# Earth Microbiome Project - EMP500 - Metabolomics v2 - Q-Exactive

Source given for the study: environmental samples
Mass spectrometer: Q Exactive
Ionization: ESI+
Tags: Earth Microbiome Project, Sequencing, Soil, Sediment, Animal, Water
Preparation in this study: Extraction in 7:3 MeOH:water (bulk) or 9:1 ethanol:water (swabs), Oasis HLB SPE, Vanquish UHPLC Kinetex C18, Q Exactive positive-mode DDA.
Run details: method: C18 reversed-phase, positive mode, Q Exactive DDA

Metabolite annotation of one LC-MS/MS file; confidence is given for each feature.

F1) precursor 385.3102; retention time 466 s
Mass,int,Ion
81.0701,23.9,C6H9+
95.0855,30.3,C7H11+
107.0856,27.8,C8H11+
109.1012,40.9,C8H13+
119.0854,20.1,C9H11+
121.1012,26.2,
123.1168,21.5,C9H15+
133.1012,18.5,C10H13+
135.1168,27.1,
147.1169,17.7,C11H15+
149.1325,20.2,C11H17+
161.1323,16.6,C12H17+
163.1482,51.0,C12H19+
175.1481,19.1,C13H19+
177.1639,15.8,C13H21+
189.1641,23.7,C14H21+ (C12H20O2 lost)
217.1953,16.2,C16H25+ (C10H16O2 lost)
385.3103,100.0,C26H41O2+ precursor
Assignment: Ion formula C26H41O2+; adduct and structure open. (p = 1.00)

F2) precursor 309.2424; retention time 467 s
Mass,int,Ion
55.0548,5.5,C4H7+
67.0546,6.4,C5H7+
69.0702,8.6,C5H9+
71.0859,12.3,C5H11+
81.0701,15.7,C6H9+
83.0856,6.4,C6H11+
93.0699,14.1,C7H9+
95.0855,17.3,C7H11+
97.1012,5.5,C7H13+
99.0804,7.6,C6H11O+
107.0854,15.2,C8H11+
109.1012,6.6,C8H13+
121.1011,6.9,
163.1482,7.6,C12H19+ (C7H14O3 lost)
165.1275,11.0,C11H17O+ (C8H16O2 lost)
193.1586,8.1,C13H21O+ (C6H12O2 lost)
291.2318,32.4,C19H31O2+ (H2O lost)
309.2424,100.0,C19H33O3+ precursor
Assignment: Ion formula C19H33O3+; adduct and structure open. (p = 1.00)

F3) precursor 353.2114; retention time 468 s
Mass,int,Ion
81.0700,13.8,C6H9+
95.0856,16.6,C7H11+
107.0854,10.9,C8H11+
109.1013,25.7,C8H13+
119.0856,10.0,C9H11+
121.0648,24.0,C8H9O+
123.1168,19.4,C9H15+
135.0803,39.7,C9H11O+
135.1166,13.8,
145.1011,13.4,C11H13+
147.0803,21.8,C10H11O+
161.0961,15.5,C11H13O+ (C12H16O2 lost)
171.0802,8.6,C12H11O+ (C11H18O2 lost)
205.1221,14.2,C13H17O2+ (C10H12O lost)
231.1009,11.7,C14H15O3+ (C9H14 lost)
293.1899,100.0,C21H25O+ (C2H4O2 lost)
321.1854,30.3,C22H25O2+ (CH4O lost)
353.2109,42.1,C23H29O3+ precursor
Assignment: Ion formula C23H29O3+; adduct and structure open. (p = 0.99)

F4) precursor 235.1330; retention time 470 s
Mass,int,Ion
51.0225,3.1,
55.0545,3.9,
81.0700,4.8,C6H9+ (C8H10O3 lost)
86.0173,4.1,
95.0855,9.6,C7H11+ (C7H8O3 lost)
105.0697,6.4,C8H9+ (C6H10O3 lost)
107.0857,4.7,C8H11+ (C6H8O3 lost)
119.0856,9.4,C9H11+ (C5H8O3 lost)
131.1359,3.9,
133.1010,6.0,C10H13+ (C4H6O3 lost)
147.1173,20.3,C11H15+ (C3H4O3 lost)
153.0545,28.2,C8H9O3+ (C6H10 lost)
157.1008,5.0,C12H13+ (C2H6O3 lost)
165.0544,17.8,C9H9O3+ (C5H10 lost)
175.1117,100.0,C12H15O+ (C2H4O2 lost)
175.1479,10.3,
179.1065,4.8,C11H15O2+ (C3H4O lost)
235.1330,26.6,C14H19O3+ precursor
Assignment: Ion formula C14H19O3+; adduct and structure open. (p = 1.00)

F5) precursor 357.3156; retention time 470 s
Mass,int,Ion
69.0701,25.9,C5H9+
81.0701,52.1,C6H9+
93.0699,17.8,C7H9+
95.0856,73.8,C7H11+
107.0855,28.2,C8H11+
109.1012,53.8,C8H13+
119.0853,17.7,C9H11+
121.1012,29.3,
123.1168,36.7,C9H15+
133.1012,17.1,C10H13+
135.1166,23.1,
137.1326,17.5,C10H17+
147.1169,19.1,C11H15+
149.1325,22.3,C11H17+
161.1325,15.9,C12H17+ (C13H24O lost)
163.1481,18.3,C12H19+ (C13H22O lost)
339.3047,31.2,C25H39+ (H2O lost)
357.3155,100.0,C25H41O+ precursor
Assignment: Ion formula C25H41O+; adduct and structure open. (p = 0.99)

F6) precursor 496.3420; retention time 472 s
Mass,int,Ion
81.0701,7.0,C6H9+
91.8642,6.1,
95.0854,16.2,C7H11+
104.1074,9.1,C5H14NO+
109.1012,6.2,C8H13+
152.0706,22.9,C8H10NO2+
166.0863,65.8,C9H12NO2+
177.1623,7.3,
178.0857,24.3,C10H12NO2+
180.1014,24.8,C10H14NO2+
184.0736,7.6,
192.1020,20.1,C11H14NO2+
216.1026,35.5,C13H14NO2+
260.1652,8.3,C16H22NO2+
284.1644,18.9,C18H22NO2+
298.1798,10.3,C19H24NO2+ (C12H22O2 lost)
436.3220,97.2,C29H42NO2+ (C2H4O2 lost)
496.3428,100.0,C31H46NO4+ precursor
Assignment: Ion formula C31H46NO4+; adduct and structure open. (p = 0.99)

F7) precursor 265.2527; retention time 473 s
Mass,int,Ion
55.0548,19.4,C4H7+
57.0704,16.1,C4H9+
67.0546,16.4,C5H7+ (C13H26O lost)
69.0702,46.0,C5H9+ (C13H24O lost)
71.0858,10.9,C5H11+ (C13H22O lost)
81.0701,32.2,C6H9+ (C12H24O lost)
83.0857,48.1,C6H11+ (C12H22O lost)
93.0699,11.2,C7H9+ (C11H24O lost)
95.0855,48.1,C7H11+ (C11H22O lost)
97.1012,48.5,C7H13+ (C11H20O lost)
109.1012,27.1,C8H13+ (C10H20O lost)
111.1169,21.9,C8H15+ (C10H18O lost)
121.1012,25.0,
123.1170,12.4,C9H15+ (C9H18O lost)
135.1167,28.1,
149.1326,17.9,C11H17+ (C7H16O lost)
247.2421,34.8,C18H31+ (H2O lost)
265.2526,100.0,C18H33O+ precursor
Assignment: Ion formula C18H33O+; adduct and structure open. (p = 1.00)

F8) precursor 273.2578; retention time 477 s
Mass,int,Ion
69.0701,19.7,C5H9+
81.0701,46.1,C6H9+ (C14H24 lost)
93.0699,16.4,C7H9+ (C13H24 lost)
95.0855,50.9,C7H11+ (C13H22 lost)
107.0856,22.9,C8H11+ (C12H22 lost)
109.1012,45.5,C8H13+ (C12H20 lost)
121.1010,37.9,
123.1167,32.0,C9H15+ (C11H18 lost)
135.1169,23.5,
147.1165,15.4,C11H15+ (C9H18 lost)
149.1326,44.9,C11H17+ (C9H16 lost)
161.1324,27.3,C12H17+ (C8H16 lost)
163.1484,32.5,C12H19+ (C8H14 lost)
177.1632,16.8,C13H21+ (C7H12 lost)
189.1633,15.6,C14H21+ (C6H12 lost)
203.1793,21.2,C15H23+ (C5H10 lost)
217.1949,20.7,C16H25+ (C4H8 lost)
273.2577,100.0,C20H33+ precursor
Assignment: Ion formula C20H33+; adduct and structure open. (p = 1.00)

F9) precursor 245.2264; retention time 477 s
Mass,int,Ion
81.0701,10.8,C6H9+ (C12H20 lost)
95.0855,20.5,C7H11+ (C11H18 lost)
107.0855,11.9,C8H11+ (C10H18 lost)
109.1012,23.8,C8H13+ (C10H16 lost)
119.0856,8.4,C9H11+ (C9H18 lost)
121.1011,14.3,
123.0441,14.1,
123.1167,17.3,C9H15+ (C9H14 lost)
133.1011,13.3,C10H13+ (C8H16 lost)
135.1167,20.0,
147.1166,10.6,C11H15+ (C7H14 lost)
149.1324,17.0,C11H17+ (C7H12 lost)
161.0597,13.0,
161.1321,12.6,C12H17+ (C6H12 lost)
163.1479,9.9,C12H19+ (C6H10 lost)
175.1481,29.8,C13H19+ (C5H10 lost)
189.1638,22.6,C14H21+ (C4H8 lost)
245.2263,100.0,C18H29+ precursor
Assignment: Ion formula C18H29+; adduct and structure open. (p = 1.00)

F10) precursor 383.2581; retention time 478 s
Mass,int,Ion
69.0702,44.9,C5H9+
95.0855,90.1,C7H11+
97.0284,58.1,C5H5O2+
97.0648,57.1,C6H9O+
107.0855,67.1,C8H11+
109.1012,51.0,C8H13+
119.0854,30.0,C9H11+
121.1011,87.8,
123.0804,78.8,C8H11O+
125.0596,80.6,C7H9O2+
133.1011,28.9,C10H13+
145.1011,36.7,C11H13+
149.1325,55.7,C11H17+
153.0544,100.0,C8H9O3+
159.1168,56.6,C12H15+
173.1323,42.4,C13H17+
187.1481,35.9,C14H19+ (C11H16O3 lost)
201.1636,31.6,C15H21+ (C10H14O3 lost)
Assignment: Ion formula probably C25H35O3+. (p = 0.80)

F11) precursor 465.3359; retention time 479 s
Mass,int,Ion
69.0702,19.0,C5H9+
81.0700,58.8,C6H9+
93.0699,10.8,C7H9+
95.0854,39.2,C7H11+
107.0856,20.0,C8H11+
109.1010,27.2,C8H13+
121.1010,13.8,
123.0439,100.0,C7H7O2+
123.1167,10.7,C9H15+
135.1163,16.4,
161.0596,13.3,C10H9O2+
163.0752,10.4,C10H11O2+
191.1791,32.9,C14H23+
203.0704,12.2,C12H11O3+
203.1064,98.3,C13H15O2+
241.1220,20.1,C16H17O2+
259.1325,51.1,C16H19O3+
465.3409,41.2,C31H45O3+ precursor
Assignment: Ion formula probably C31H45O3+. (p = 0.69)

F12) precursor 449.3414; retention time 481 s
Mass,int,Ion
81.0700,19.5,C6H9+
93.0697,9.1,C7H9+
95.0855,25.5,C7H11+
107.0854,17.9,C8H11+
109.1012,25.3,C8H13+
121.1011,21.3,
123.0440,49.6,C7H7O2+
123.1167,13.0,C9H15+
135.1169,17.4,
149.0599,10.8,C9H9O2+
149.1325,34.9,C11H17+
163.0754,16.5,C10H11O2+
163.1481,100.0,C12H19+
177.1637,13.2,C13H21+
189.0909,13.9,C12H13O2+
191.1792,13.2,C14H23+
217.1947,11.9,C16H25+
449.3459,39.1,C31H45O2+ precursor
Assignment: Ion formula probably C31H45O2+. (p = 0.89)
